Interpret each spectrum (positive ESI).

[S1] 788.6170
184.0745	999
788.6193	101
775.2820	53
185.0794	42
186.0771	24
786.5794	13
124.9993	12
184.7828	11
Fragments are those of a phosphatidylcholine. Mass fits PC 36:1, C44H86NO8P, as [M+H]+. Only the total of carbons and double bonds is known. It comes off at 5.0 min. Collision energy 20.

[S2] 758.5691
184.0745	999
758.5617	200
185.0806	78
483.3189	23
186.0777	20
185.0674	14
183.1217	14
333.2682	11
Level 3: PC 34:2 | C42H80NO8P | [M+H]+. Only the total of carbons and double bonds is known. It comes off at 5.0 min. Collision energy 20.

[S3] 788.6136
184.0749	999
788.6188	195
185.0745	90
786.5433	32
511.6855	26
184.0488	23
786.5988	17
Level 3: PC 36:1 | C44H86NO8P | [M+H]+. It comes off at 5.0 min. Collision energy 20.

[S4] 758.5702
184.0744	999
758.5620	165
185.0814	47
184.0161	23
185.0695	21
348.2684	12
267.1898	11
Main product ions: 185.0814 C9H13O4+, 184.0744 C5H15NO4P+. Fragments are those of a phosphatidylcholine. Mass fits PC 34:2, C42H80NO8P, as [M+H]+. Only the total of carbons and double bonds is known. It comes off at 5.0 min. Collision energy 20.

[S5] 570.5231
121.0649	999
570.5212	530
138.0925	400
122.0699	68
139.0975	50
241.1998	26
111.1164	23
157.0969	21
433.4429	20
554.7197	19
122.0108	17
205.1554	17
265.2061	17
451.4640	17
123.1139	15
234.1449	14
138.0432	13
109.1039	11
Fragment formulas: 433.4429 C30H57O+, 121.0649 C8H9O+, 111.1164 C8H15+. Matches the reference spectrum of FA 30:1 amide of tyramine: C38H67NO2, ion [M+H]+. It comes off at 5.0 min. Collision energy 20.

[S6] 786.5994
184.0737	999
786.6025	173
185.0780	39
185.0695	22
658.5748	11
Ion formula C44H85NO8P+; adduct and structure open. Confidence 1.00. It comes off at 5.0 min. Collision energy 20.

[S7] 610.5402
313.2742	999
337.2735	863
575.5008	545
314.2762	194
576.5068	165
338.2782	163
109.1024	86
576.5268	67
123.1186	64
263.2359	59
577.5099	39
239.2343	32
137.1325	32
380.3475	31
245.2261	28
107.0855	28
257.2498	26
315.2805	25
Fragment formulas: 575.5008 C37H67O4+, 337.2735 C21H37O3+, 313.2742 C19H37O3+, 263.2359 C18H31O+. Level 3: DG 16:0_18:2 | C37H68O5 | [M+NH4]+. It comes off at 5.0 min. Collision energy 20.

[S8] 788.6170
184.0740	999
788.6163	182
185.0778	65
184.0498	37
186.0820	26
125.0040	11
Fragments are those of a phosphatidylcholine. Mass fits PC 36:1, C44H86NO8P, as [M+H]+. Only the total of carbons and double bonds is known. It comes off at 5.0 min. Collision energy 20.

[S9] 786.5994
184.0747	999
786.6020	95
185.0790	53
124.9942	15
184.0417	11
Ion formula C44H85NO8P+; adduct and structure open. Class: Glycerophospholipids. Confidence 1.00. It comes off at 5.0 min. Collision energy 20.

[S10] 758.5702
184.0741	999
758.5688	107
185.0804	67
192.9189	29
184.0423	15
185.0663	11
[M+H]+ of PC 34:2, C42H80NO8P (rule-based lipid annotation). Only the total of carbons and double bonds is known. It comes off at 5.0 min. Collision energy 20.

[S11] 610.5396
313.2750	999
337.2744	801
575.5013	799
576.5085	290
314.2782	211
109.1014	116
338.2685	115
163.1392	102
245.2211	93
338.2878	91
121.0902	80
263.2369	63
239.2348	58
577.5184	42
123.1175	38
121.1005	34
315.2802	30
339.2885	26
Level 3: DG 16:0_18:2 | C37H68O5 | [M+NH4]+. It comes off at 5.1 min. Collision energy 20.

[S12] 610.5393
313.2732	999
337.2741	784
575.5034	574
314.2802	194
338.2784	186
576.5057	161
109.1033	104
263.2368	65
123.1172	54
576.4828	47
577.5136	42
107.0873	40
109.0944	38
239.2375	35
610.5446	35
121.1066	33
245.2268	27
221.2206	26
Main product ions: 575.5034 C37H67O4+, 337.2741 C21H37O3+, 313.2732 C19H37O3+, 263.2368 C18H31O+. diacylglycerol; DG 16:0_18:2; C37H68O5; [M+NH4]+. It comes off at 5.1 min. Collision energy 20.

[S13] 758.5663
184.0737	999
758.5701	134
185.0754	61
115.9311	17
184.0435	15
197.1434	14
phosphatidylcholine; PC 34:2; C42H80NO8P; [M+H]+. Only the total of carbons and double bonds is known. It comes off at 5.0 min. Collision energy 20.

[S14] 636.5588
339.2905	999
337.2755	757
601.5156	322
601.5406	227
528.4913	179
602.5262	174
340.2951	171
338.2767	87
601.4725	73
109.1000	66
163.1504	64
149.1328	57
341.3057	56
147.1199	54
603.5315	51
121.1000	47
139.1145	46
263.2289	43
Assigned ions: 339.2905 C21H39O3+, 337.2755 C21H37O3+, 149.1328 C11H17+. Ion formula C39H74NO5+; adduct and structure open. Class: Glycerolipids. Confidence 0.99. It comes off at 5.1 min. Collision energy 20.

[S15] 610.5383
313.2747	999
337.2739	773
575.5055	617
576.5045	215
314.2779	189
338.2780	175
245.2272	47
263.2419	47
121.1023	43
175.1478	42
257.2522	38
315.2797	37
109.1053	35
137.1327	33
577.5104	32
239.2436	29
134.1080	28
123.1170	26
Fragments are those of a diacylglycerol. Mass fits DG 16:0_18:2, C37H68O5, as [M+NH4]+. Double-bond positions are not determined. It comes off at 5.0 min. Collision energy 20.

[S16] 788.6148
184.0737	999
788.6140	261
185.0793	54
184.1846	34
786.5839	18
Ion C44H87NO8P+, likely [M+H]+ of C44H86NO8P; structure open. Class: Glycerophospholipids. Confidence 0.92. It comes off at 5.0 min. Collision energy 20.

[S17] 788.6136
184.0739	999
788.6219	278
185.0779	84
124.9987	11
Ion C44H87NO8P+, likely [M+H]+ of C44H86NO8P; structure open. Class: Glycerophospholipids. Confidence 0.99. It comes off at 5.0 min. Collision energy 20.

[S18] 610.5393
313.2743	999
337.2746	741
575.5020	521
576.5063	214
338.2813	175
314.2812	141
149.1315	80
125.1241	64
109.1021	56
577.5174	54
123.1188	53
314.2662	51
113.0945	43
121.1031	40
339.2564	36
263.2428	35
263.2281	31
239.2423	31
Lipid: DG 16:0_18:2 (C37H68O5, [M+NH4]+). Double-bond positions are not determined. It comes off at 5.1 min. Collision energy 20.

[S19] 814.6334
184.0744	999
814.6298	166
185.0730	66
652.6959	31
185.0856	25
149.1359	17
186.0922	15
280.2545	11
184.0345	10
Level 3: PC 38:2 | C46H88NO8P | [M+H]+. Only the total of carbons and double bonds is known. It comes off at 5.1 min. Collision energy 20.

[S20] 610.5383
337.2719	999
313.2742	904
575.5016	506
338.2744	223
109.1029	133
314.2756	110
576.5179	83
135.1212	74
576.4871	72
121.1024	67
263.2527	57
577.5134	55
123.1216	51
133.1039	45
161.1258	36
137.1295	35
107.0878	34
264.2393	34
Assigned ions: 575.5016 C37H67O4+, 337.2719 C21H37O3+, 313.2742 C19H37O3+. Lipid: DG 16:0_18:2 (C37H68O5, [M+NH4]+). Chain lengths come from the fragments; sn-positions and double-bond positions are open. It comes off at 5.0 min. Collision energy 20.

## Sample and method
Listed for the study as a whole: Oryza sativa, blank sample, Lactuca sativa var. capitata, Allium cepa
MS platform: Waters Xevo G2 Q-Tof
This injection: growth med: soil (promix and vermiculite); tissue: leaf, stem; organism: Allium ampeloprasum
Project: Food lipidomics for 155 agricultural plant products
